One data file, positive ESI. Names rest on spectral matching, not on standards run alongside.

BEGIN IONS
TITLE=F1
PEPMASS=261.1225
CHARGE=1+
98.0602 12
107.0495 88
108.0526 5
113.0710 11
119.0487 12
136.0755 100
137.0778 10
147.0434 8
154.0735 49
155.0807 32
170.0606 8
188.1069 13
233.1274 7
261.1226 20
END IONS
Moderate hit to cyclo(tyrosyl-prolyl), O=C1C(Cc2ccc(O)cc2)N=C(O)C2CCCN12; C14H16N2O3 as [M+H]+. The formula is firmer than the structure. Compound class: Organic acids and derivatives / Carboxylic acids and derivatives. tR 261 s.
Annotated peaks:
261.1226 precursor
233.1274 C13H17N2O2+ loss of CO
188.1069 C12H14NO+ loss of C2H3NO2
155.0807 C7H11N2O2+ loss of C7H6O
154.0735 C7H10N2O2+•
147.0434 C9H7O2+ loss of C5H10N2O
136.0755 C8H10NO+ loss of C6H7NO2
119.0487 C8H7O+ loss of C6H10N2O2
113.0710 C5H9N2O+ loss of C9H8O2
107.0495 C7H7O+ loss of C7H10N2O2
98.0602 C5H8NO+ loss of C9H9NO2

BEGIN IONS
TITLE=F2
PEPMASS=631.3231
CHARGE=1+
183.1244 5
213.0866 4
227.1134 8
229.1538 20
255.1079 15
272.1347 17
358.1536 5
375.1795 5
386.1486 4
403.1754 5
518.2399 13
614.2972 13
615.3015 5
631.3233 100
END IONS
Ion C26H47N8O8S+, likely [M+H]+ of C26H46N8O8S; structure open. Class: Polypeptides. tR 237 s.
Candidates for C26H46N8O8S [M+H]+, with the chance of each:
CCC(C)C(NC(=O)C1CCCN1C(=O)C(CCSC)NC(=O)C(CC(=O)O)NC(=O)C(N)CCCNC(=N)N)C(=O)O (in silico) (0.11)
none of these (0.89)
Annotated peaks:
631.3233 precursor
614.2972 C26H44N7O8S+ loss of NH3
386.1486 C15H24N5O5S+
229.1538 C11H21N2O3+
227.1134 C9H15N4O3+
183.1244 C8H15N4O+

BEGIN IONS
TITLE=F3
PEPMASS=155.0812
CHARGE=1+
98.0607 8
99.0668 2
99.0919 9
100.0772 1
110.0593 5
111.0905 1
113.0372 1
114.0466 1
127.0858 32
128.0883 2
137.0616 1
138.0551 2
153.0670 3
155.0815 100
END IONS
Composition C7H11N2O2+; not identified further. Class: Carboxylic acids and derivatives. tR 127 s.
Annotated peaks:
155.0815 precursor
138.0551 C7H8NO2+ loss of NH3
127.0858 C6H11N2O+ loss of CO
110.0593 C6H8NO+ loss of CH3NO
99.0919 C5H11N2+ loss of C2O2
98.0607 C5H8NO+ loss of C2H3NO

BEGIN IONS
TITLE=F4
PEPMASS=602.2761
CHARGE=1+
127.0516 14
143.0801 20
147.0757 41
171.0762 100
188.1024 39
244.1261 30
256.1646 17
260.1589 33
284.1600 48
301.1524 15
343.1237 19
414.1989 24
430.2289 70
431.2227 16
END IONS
Ion C24H40N7O11+, likely [M+H]+ of C24H39N7O11; structure open. Class: Carboxylic acids and derivatives. tR 188 s.
Annotated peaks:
260.1589 C11H22N3O4+
256.1646 C12H22N3O3+
244.1261 C8H16N6O3+•
188.1024 C7H14N3O3+
171.0762 C7H11N2O3+
147.0757 C5H11N2O3+

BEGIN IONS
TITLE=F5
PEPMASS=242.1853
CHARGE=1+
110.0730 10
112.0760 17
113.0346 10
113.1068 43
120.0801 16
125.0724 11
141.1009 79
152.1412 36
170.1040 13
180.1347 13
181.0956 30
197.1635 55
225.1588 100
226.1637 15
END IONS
Ion C12H24N3O2+, likely [M+H]+ of C12H23N3O2; structure open. tR 190 s.
Candidates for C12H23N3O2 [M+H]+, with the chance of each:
3-(4-aminobutyl)-6-(2-methylpropyl)piperazine-2,5-dione, CC(C)CC1NC(=O)C(CCCCN)NC1=O (0.25)
3-(4-aminobutyl)-6-[(2S)-butan-2-yl]piperazine-2,5-dione, CCC(C)C1NC(=O)C(CCCCN)NC1=O (in silico) (0.06)
none of these (0.69)
Annotated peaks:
225.1588 C12H21N2O2+ loss of NH3
197.1635 C11H21N2O+ loss of CH3NO
141.1009 C7H13N2O+ loss of C5H11NO
120.0801 C8H10N+ loss of C4H14N2O2
113.1068 C6H13N2+ loss of C6H11NO2
113.0346 C4H5N2O2+ loss of C8H19N
112.0760 C6H10NO+ loss of C6H14N2O

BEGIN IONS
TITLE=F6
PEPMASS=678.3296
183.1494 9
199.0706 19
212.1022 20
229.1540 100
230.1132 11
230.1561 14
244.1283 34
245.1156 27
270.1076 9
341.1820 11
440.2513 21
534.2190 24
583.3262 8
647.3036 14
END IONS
Not annotated. tR 336 s.

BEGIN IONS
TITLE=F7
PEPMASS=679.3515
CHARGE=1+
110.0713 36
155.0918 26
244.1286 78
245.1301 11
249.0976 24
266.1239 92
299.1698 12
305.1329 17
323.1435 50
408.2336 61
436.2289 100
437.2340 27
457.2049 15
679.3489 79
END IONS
Ion C29H47N10O9+, likely [M+H]+ of C29H46N10O9; structure open. Class: Polypeptides. tR 207 s.
Candidates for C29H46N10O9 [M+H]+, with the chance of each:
CC(C)CC(NC(=O)CNC(=O)C(CCC(N)=O)NC(=O)C(N)Cc1cnc[nH]1)C(=O)N1CCCC1C(=O)NC(CCC(N)=O)C(=O)O (0.46)
CCC(C)C(NC(=O)CNC(=O)C(CCC(N)=O)NC(=O)C(N)Cc1cnc[nH]1)C(=O)N1CCCC1C(=O)NC(CCC(N)=O)C(=O)O (in silico) (0.05)
none of these (0.49)
Annotated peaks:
679.3489 precursor
155.0918 C6H11N4O+
110.0713 C5H8N3+

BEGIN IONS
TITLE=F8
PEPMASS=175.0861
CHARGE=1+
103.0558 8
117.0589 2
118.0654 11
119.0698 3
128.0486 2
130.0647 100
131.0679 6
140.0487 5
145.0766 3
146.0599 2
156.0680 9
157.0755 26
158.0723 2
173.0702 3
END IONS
Ion C10H11N2O+, likely [M+H]+ of C10H10N2O; structure open. tR 206 s.
Candidates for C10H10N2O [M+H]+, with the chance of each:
2-amino-1-(1H-indol-3-yl)ethanone, NCC(=O)c1c[nH]c2ccccc12 (0.17)
none of these (0.83)
Annotated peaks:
157.0755 C10H9N2+ loss of H2O
140.0487 C10H6N+ loss of H2O + NH3
130.0647 C9H8N+ loss of CH3NO
118.0654 C8H8N+ loss of C2H3NO

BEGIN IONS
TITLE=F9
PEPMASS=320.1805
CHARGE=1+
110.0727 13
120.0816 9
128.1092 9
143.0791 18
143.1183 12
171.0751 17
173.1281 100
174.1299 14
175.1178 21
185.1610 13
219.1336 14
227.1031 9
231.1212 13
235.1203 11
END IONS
Ion C13H26N3O6+, likely [M+H]+ of C13H25N3O6; structure open. tR 134 s.
Annotated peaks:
231.1212 C11H19O5+ loss of C2H7N3O
227.1031 C10H15N2O4+ loss of C3H11NO2
219.1336 C9H19N2O4+ loss of C4H7NO2
173.1281 C8H17N2O2+ loss of C5H9NO4
171.0751 C7H11N2O3+ loss of C6H15NO3
143.1183 C7H15N2O+ loss of C6H11NO5

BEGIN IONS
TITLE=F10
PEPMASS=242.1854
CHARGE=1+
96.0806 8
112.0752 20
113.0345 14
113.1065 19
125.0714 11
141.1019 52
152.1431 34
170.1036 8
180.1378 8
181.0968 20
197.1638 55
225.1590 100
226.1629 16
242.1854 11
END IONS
Ion C12H24N3O2+, likely [M+H]+ of C12H23N3O2; structure open. tR 143 s.
Candidates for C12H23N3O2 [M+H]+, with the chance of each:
3-(4-aminobutyl)-6-(2-methylpropyl)piperazine-2,5-dione, CC(C)CC1NC(=O)C(CCCCN)NC1=O (0.25)
3-(4-aminobutyl)-6-[(2S)-butan-2-yl]piperazine-2,5-dione, CCC(C)C1NC(=O)C(CCCCN)NC1=O (in silico) (0.06)
none of these (0.69)
Annotated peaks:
242.1854 precursor
225.1590 C12H21N2O2+ loss of NH3
197.1638 C11H21N2O+ loss of CH3NO
180.1378 C11H18NO+ loss of CH6N2O
152.1431 C10H18N+ loss of C2H6N2O2
141.1019 C7H13N2O+ loss of C5H11NO
125.0714 C6H9N2O+ loss of C6H15NO
113.1065 C6H13N2+ loss of C6H11NO2
113.0345 C4H5N2O2+ loss of C8H19N
112.0752 C6H10NO+ loss of C6H14N2O
96.0806 C6H10N+ loss of C6H14N2O2

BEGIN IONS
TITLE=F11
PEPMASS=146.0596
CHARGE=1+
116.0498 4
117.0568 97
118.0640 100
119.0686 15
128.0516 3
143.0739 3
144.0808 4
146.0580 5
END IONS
Composition C9H8NO+; not identified further. tR 343 s.
Annotated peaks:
146.0580 precursor
118.0640 C8H8N+ loss of CO
117.0568 C8H7N+•

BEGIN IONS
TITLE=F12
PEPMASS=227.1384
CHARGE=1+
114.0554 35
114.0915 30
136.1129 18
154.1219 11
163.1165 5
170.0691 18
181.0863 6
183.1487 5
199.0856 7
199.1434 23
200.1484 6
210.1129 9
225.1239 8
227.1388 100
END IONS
Composition C11H19N2O3+; not identified further. Class: Carboxylic acids and derivatives. tR 271 s.
Annotated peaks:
227.1388 precursor
210.1129 C11H16NO3+ loss of NH3
199.1434 C10H19N2O2+ loss of CO
183.1487 C10H19N2O+ loss of CO2
181.0863 C10H13O3+ loss of CH6N2
170.0691 C7H10N2O3+•
154.1219 C9H16NO+ loss of C2H3NO2
114.0915 C6H12NO+ loss of C5H7NO2
114.0554 C5H8NO2+ loss of C6H11NO

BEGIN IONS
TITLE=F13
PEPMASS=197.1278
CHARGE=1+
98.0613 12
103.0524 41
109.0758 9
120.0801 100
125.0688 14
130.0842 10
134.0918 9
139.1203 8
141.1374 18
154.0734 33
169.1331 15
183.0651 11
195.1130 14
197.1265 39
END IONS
Composition C10H17N2O2+; not identified further. tR 178 s.
Annotated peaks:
197.1265 precursor
169.1331 C9H17N2O+ loss of CO
154.0734 C7H10N2O2+•
141.1374 C8H17N2+ loss of C2O2
120.0801 C8H10N+ loss of C2H7NO2
109.0758 C6H9N2+ loss of C4H8O2

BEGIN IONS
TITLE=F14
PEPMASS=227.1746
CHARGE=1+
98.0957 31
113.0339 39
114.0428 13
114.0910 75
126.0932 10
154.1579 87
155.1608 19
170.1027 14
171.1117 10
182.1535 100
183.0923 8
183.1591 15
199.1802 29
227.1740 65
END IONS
Composition C12H23N2O2+; not identified further. Class: Carboxylic acids and derivatives. tR 342 s.
Annotated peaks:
227.1740 precursor
199.1802 C11H23N2O+ loss of CO
182.1535 C11H20NO+ loss of CH3NO
171.1117 C8H15N2O2+ loss of C4H8
154.1579 C10H20N+ loss of C2H3NO2
114.0910 C6H12NO+ loss of C6H11NO
113.0339 C4H5N2O2+ loss of C8H18
98.0957 C6H12N+ loss of C6H11NO2

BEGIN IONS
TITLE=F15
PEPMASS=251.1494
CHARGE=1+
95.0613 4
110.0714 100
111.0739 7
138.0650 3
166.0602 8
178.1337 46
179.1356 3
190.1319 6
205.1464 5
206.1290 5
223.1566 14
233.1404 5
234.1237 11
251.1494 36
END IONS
Composition C12H19N4O2+; not identified further. Class: Carboxylic acids and derivatives. tR 150 s.
Annotated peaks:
251.1494 precursor
234.1237 C12H16N3O2+ loss of NH3
233.1404 C12H17N4O+ loss of H2O
206.1290 C11H16N3O+ loss of CH3NO
178.1337 C10H16N3+ loss of C2H3NO2
166.0602 C7H8N3O2+ loss of C5H11N
110.0714 C5H8N3+ loss of C7H11NO2

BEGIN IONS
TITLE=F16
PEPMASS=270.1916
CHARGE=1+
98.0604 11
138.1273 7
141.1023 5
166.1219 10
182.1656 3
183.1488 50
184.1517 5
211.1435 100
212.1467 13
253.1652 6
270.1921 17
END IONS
Composition C12H24N5O2+; not identified further. Class: Carboxylic acids and derivatives. tR 182 s.
Annotated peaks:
270.1921 precursor
253.1652 C12H21N4O2+ loss of NH3
211.1435 C11H19N2O2+ loss of CH5N3
183.1488 C10H19N2O+ loss of C2H5N3O
166.1219 C10H16NO+ loss of C2H8N4O
141.1023 C7H13N2O+ loss of C5H11N3O
138.1273 C9H16N+ loss of C3H8N4O2
98.0604 C5H8NO+ loss of C7H16N4O

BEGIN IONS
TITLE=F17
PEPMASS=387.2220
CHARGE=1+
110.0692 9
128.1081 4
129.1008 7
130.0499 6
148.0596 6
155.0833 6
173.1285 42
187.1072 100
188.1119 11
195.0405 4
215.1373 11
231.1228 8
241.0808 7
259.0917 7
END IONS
Ion C17H31N4O6+, likely [M+H]+ of C17H30N4O6; structure open. tR 130 s.
Candidates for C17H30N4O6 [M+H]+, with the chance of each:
CCC(C)C(NC(=O)C(N)CO)C(=O)N1CCCC1C(=O)NC(C)C(=O)O (in silico) (0.08)
CC(C)CC(NC(=O)C(N)CO)C(=O)N1CCCC1C(=O)NC(C)C(=O)O (in silico) (0.07)
CC(NC(=O)C1CCCN1C(=O)C(NC(=O)C(N)C(C)O)C(C)C)C(=O)O (in silico) (0.03)
none of these (0.82)
Annotated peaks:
259.0917 C10H15N2O6+ loss of C7H16N2
241.0808 C10H13N2O5+ loss of C7H18N2O
231.1228 C11H19O5+ loss of C6H12N4O
215.1373 C10H19N2O3+ loss of C7H12N2O3
187.1072 C8H15N2O3+
173.1285 C8H17N2O2+
148.0596 C5H10NO4+
130.0499 C5H8NO3+

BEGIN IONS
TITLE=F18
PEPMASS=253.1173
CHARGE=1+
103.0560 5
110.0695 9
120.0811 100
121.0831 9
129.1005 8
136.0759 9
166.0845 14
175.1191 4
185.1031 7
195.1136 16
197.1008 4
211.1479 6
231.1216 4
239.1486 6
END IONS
Ion C12H17N2O4+, likely [M+H]+ of C12H16N2O4; structure open. Class: Carboxylic acids and derivatives. tR 197 s.
Annotated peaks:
136.0759 C8H10NO+ loss of C4H7NO3
120.0811 C8H10N+ loss of C4H7NO4

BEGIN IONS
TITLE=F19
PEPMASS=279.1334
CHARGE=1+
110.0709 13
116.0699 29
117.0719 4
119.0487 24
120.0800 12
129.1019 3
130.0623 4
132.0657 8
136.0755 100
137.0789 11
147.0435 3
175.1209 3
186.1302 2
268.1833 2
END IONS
[M+H]+ of C14H18N2O4. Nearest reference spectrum tyrosyl-proline, C1CCC(C(=O)O)N1C(=O)C(N)Cc1ccc(O)cc1; the fit is partial, so an isomer is as likely. Compound class: Carboxylic acids and derivatives. tR 181 s.
Annotated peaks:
147.0435 C9H7O2+ loss of C5H12N2O2
136.0755 C8H10NO+ loss of C6H9NO3
120.0800 C8H10N+ loss of C6H9NO4
119.0487 C8H7O+ loss of C6H12N2O3
116.0699 C5H10NO2+ loss of C9H9NO2

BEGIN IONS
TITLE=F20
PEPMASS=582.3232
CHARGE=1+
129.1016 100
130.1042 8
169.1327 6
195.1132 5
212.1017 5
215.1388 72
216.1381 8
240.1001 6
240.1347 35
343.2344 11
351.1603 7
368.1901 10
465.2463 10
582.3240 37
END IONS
Ion C26H44N7O8+, likely [M+H]+ of C26H43N7O8; structure open. Class: Polypeptides. tR 179 s.
Annotated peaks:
582.3240 precursor
351.1603 C11H23N6O7+
216.1381 C14H18NO+
215.1388 C10H19N2O3+
212.1017 C9H14N3O3+
195.1132 C10H15N2O2+
169.1327 C9H17N2O+
129.1016 C6H13N2O+

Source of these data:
Instrument: maXis
Study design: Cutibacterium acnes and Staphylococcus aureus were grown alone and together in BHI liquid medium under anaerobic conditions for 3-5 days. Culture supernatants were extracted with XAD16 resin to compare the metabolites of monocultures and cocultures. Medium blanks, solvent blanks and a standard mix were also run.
Run type: medium control
Medium: BHI liquid medium
Method: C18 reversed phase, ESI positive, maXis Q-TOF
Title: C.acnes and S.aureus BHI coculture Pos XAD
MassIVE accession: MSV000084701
